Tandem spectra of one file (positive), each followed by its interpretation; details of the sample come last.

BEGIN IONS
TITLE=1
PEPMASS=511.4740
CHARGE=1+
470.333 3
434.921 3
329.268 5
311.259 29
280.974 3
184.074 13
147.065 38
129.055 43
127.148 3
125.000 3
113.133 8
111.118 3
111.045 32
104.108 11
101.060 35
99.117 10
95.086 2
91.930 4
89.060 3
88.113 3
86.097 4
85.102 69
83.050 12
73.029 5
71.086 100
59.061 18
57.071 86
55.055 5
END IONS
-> Composition C32H63O4+; not identified further. Class: Fatty Acyls. Retention time: 122 s.
Peaks:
  55.055: C4H7+
  57.071: C4H9+
  71.086: C5H11+
  73.029: C3H5O2+
  83.050: C5H7O+
  85.102: C6H13+
  99.117: C7H15+
  101.060: C5H9O2+
  111.045: C6H7O2+
  113.133: C8H17+
  129.055: C6H9O3+
  147.065: C6H11O4+
  311.259: C19H35O3+
  329.268: C19H37O4+

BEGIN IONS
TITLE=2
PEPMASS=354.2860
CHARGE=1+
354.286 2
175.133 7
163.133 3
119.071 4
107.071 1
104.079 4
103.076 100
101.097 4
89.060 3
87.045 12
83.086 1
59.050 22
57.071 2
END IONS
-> Likely formula C17H36O6 ([M+NH4]+, ion C17H40NO6+). Class: Organooxygen compounds. Retention time: 125 s.
Peaks:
  59.050: C3H7O+
  87.045: C4H7O2+
  103.076: C5H11O2+
  175.133: C9H19O3+
  354.286: C17H40NO6+ (precursor)
Ranked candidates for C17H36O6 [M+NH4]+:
  CCCCOCCOCCOCOCCOCCOCCCC (42%)
  something else (58%)

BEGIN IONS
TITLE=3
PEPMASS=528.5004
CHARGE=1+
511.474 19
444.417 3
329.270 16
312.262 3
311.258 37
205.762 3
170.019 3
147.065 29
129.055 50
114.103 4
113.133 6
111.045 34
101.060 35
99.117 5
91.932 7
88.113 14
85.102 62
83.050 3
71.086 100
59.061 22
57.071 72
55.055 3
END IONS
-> Composition C32H66NO4+; not identified further. Retention time: 126 s.
Peaks:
  57.071: C4H9+
  71.086: C5H11+
  85.102: C6H13+
  99.117: C7H15+
  101.060: C5H9O2+
  111.045: C6H7O2+
  113.133: C8H17+
  129.055: C6H9O3+
  147.065: C6H11O4+
  329.270: C19H37O4+
  511.474: C32H63O4+ loss of NH3

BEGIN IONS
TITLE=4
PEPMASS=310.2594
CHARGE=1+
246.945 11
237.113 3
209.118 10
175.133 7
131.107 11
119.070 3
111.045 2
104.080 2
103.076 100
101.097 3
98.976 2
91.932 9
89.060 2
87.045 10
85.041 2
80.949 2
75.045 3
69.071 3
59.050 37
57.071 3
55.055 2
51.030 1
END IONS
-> Likely formula C15H32O5 ([M+NH4]+, ion C15H36NO5+). Retention time: 128 s.
Peaks:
  59.050: C3H7O+
  87.045: C4H7O2+
  103.076: C5H11O2+
  131.107: C7H15O2+
Ranked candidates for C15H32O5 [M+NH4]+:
  CCCCOCCOCCOCOCCOCCCC (in silico) (19%)
  something else (81%)

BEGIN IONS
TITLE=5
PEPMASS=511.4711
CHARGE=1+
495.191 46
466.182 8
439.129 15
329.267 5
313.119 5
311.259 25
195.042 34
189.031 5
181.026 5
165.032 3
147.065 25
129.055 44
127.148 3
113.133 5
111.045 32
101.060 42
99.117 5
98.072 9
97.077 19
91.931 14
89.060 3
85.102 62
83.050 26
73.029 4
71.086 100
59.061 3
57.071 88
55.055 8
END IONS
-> Composition C32H63O4+; not identified further. Retention time: 132 s.
Peaks:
  55.055: C4H7+
  57.071: C4H9+
  71.086: C5H11+
  73.029: C3H5O2+
  83.050: C5H7O+
  85.102: C6H13+
  99.117: C7H15+
  101.060: C5H9O2+
  111.045: C6H7O2+
  113.133: C8H17+
  129.055: C6H9O3+
  147.065: C6H11O4+
  311.259: C19H35O3+

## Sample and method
Source: Homo sapiens
MS platform: Q-Exactive
Preparation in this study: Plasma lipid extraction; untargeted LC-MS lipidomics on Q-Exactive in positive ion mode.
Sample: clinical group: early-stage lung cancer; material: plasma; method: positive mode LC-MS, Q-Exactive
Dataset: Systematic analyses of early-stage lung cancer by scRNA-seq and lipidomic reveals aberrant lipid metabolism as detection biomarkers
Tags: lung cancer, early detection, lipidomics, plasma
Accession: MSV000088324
